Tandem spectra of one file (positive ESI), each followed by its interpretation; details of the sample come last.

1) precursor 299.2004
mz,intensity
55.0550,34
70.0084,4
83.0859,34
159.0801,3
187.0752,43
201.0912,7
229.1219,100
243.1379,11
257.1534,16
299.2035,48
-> Composition C20H27O2+; not identified further. Estimated probability 1.00. RT = 6.1 min.
Annotated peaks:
  55.0550: C4H7+
  83.0859: C6H11+
  187.0752: C12H11O2+
  201.0912: C13H13O2+
  229.1219: C15H17O2+
  243.1379: C16H19O2+
  257.1534: C17H21O2+
  299.2035: C20H27O2+ (precursor)

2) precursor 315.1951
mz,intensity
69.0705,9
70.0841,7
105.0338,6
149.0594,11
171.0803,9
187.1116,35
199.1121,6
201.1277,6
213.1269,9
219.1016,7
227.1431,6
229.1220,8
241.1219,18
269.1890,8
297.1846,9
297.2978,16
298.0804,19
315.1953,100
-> Composition C20H27O3+; not identified further. Estimated probability 1.00. RT = 6.2 min.
Annotated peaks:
  69.0705: C5H9+
  105.0338: C7H5O+
  149.0594: C9H9O2+
  171.0803: C12H11O+
  187.1116: C13H15O+
  199.1121: C14H15O+
  201.1277: C14H17O+
  213.1269: C15H17O+
  219.1016: C13H15O3+
  227.1431: C16H19O+
  229.1220: C15H17O2+
  241.1219: C16H17O2+
  269.1890: C19H25O+
  297.1846: C20H25O2+
  315.1953: C20H27O3+ (precursor)
Candidates, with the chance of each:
  Carnosic acid, CC(C)c1cc2c(c(O)c1O)C1(C(=O)O)CCCC(C)(C)C1CC2 as [M+H-H2O]+, p=46%
  CC(C)c1ccc2c(c1)C(=O)CC1C(C)(C(=O)O)CCCC21C as [M+H]+, p=11%
  CC(C)c1cc(C=O)c(C2(C)CCCC(C)(C)C2C(=O)O)cc1O as [M+H-H2O]+, p=5%
  other, p=38%

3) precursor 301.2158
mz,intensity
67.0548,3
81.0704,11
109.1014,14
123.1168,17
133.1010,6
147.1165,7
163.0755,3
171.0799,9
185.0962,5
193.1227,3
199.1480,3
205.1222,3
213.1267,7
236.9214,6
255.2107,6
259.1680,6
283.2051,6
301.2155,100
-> Composition C20H29O2+; not identified further. Estimated probability 0.99. RT = 6.4 min.
Annotated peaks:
  67.0548: C5H7+
  81.0704: C6H9+
  109.1014: C8H13+
  123.1168: C9H15+
  133.1010: C10H13+
  147.1165: C11H15+
  163.0755: C10H11O2+
  171.0799: C12H11O+
  185.0962: C13H13O+
  193.1227: C12H17O2+
  199.1480: C15H19+
  205.1222: C13H17O2+
  213.1267: C15H17O+
  255.2107: C19H27+
  283.2051: C20H27O+
  301.2155: C20H29O2+ (precursor)

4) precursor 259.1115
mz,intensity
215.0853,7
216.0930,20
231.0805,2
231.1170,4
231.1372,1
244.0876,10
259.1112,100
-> Best ion formula, uncertain: C19H15O+. Estimated probability 0.57. RT = 7.1 min.
Annotated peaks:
  215.0853: C17H11+
  216.0930: C17H12+•
  231.0805: C17H11O+
  231.1170: C18H15+
  244.0876: C18H12O+•
  259.1112: C19H15O+ (precursor)

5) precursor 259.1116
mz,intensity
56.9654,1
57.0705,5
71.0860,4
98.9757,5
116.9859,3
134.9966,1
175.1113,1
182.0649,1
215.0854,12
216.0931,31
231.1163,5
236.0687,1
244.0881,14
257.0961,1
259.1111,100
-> Best ion formula, uncertain: C19H15O+. Estimated probability 0.57. RT = 7.5 min.
Annotated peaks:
  215.0854: C17H11+
  216.0931: C17H12+•
  231.1163: C18H15+
  244.0881: C18H12O+•
  259.1111: C19H15O+ (precursor)

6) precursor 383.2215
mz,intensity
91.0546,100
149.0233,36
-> Likely formula C24H30O4 ([M+H]+, ion C24H31O4+). Estimated probability 0.99. RT = 8.4 min.
Annotated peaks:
  91.0546: C7H7+
  149.0233: C8H5O3+
Candidates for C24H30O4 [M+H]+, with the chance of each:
  2-O-benzyl 1-O-nonyl benzene-1,2-dicarboxylate, CCCCCCCCCOC(=O)c1ccccc1C(=O)OCc1ccccc1, p=48%
  2-O-benzyl 1-O-(7-methyloctyl) benzene-1,2-dicarboxylate, CC(C)CCCCCCOC(=O)c1ccccc1C(=O)OCc1ccccc1, p=6%
  other, p=46%

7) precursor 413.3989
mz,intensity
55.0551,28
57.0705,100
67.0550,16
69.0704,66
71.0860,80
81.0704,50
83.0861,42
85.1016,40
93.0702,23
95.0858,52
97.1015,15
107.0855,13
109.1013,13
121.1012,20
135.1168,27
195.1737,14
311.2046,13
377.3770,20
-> Composition C26H53O3+; not identified further. This ion alone may not settle the call. Estimated probability 0.96. RT = 9.4 min.
Annotated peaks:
  55.0551: C4H7+
  57.0705: C4H9+
  67.0550: C5H7+
  69.0704: C5H9+
  71.0860: C5H11+
  81.0704: C6H9+
  83.0861: C6H11+
  85.1016: C6H13+
  93.0702: C7H9+
  95.0858: C7H11+
  97.1015: C7H13+
  107.0855: C8H11+
  109.1013: C8H13+
  121.1012: C9H13+
  135.1168: C10H15+
  195.1737: C13H23O+
  377.3770: C26H49O+

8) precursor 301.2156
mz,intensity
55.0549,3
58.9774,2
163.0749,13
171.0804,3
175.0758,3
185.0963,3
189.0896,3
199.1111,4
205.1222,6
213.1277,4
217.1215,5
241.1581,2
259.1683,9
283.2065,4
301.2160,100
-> Likely formula C20H28O2 ([M+H]+, ion C20H29O2+). Estimated probability 0.82. RT = 9.6 min.
Annotated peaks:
  55.0549: C4H7+
  163.0749: C10H11O2+
  171.0804: C12H11O+
  175.0758: C11H11O2+
  185.0963: C13H13O+
  199.1111: C14H15O+
  205.1222: C13H17O2+
  213.1277: C15H17O+
  217.1215: C14H17O2+
  241.1581: C17H21O+
  259.1683: C17H23O2+
  283.2065: C20H27O+
  301.2160: C20H29O2+ (precursor)
Candidates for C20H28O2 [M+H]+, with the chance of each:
  Sugiol, CC(C)c1cc2c(cc1O)C1(C)CCCC(C)(C)C1CC2=O, p=18%
  CC(C)c1cc2c(cc1O)C(=O)CC1C(C)(C)CCCC21C, p=9%
  CC(C)C1=C2CCC3C(C)(C)CCCC3(C)C2=CC(=O)C1=O, p=8%
  Buddlejone, CC(C)C1=CC=C2C(=C(O)CC3C(C)(C)CCCC23C)C1=O, p=7%
  other, p=58%

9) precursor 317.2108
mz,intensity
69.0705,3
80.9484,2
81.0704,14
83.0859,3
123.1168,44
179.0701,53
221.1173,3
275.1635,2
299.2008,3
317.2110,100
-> Composition C20H29O3+; not identified further. Estimated probability 1.00. RT = 9.6 min.
Annotated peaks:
  69.0705: C5H9+
  81.0704: C6H9+
  83.0859: C6H11+
  123.1168: C9H15+
  179.0701: C10H11O3+
  221.1173: C13H17O3+
  275.1635: C17H23O3+
  299.2008: C20H27O2+
  317.2110: C20H29O3+ (precursor)

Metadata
MS platform: Q Exactive Plus
Study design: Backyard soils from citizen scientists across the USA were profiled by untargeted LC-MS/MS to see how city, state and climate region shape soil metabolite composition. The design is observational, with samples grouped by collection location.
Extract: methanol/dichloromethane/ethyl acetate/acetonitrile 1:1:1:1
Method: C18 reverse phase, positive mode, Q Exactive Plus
Material: backyard soil
Setting: city: Oklahoma City
State: OK
Dataset: Universtiy of Oklahoma USA soils 2019
Repository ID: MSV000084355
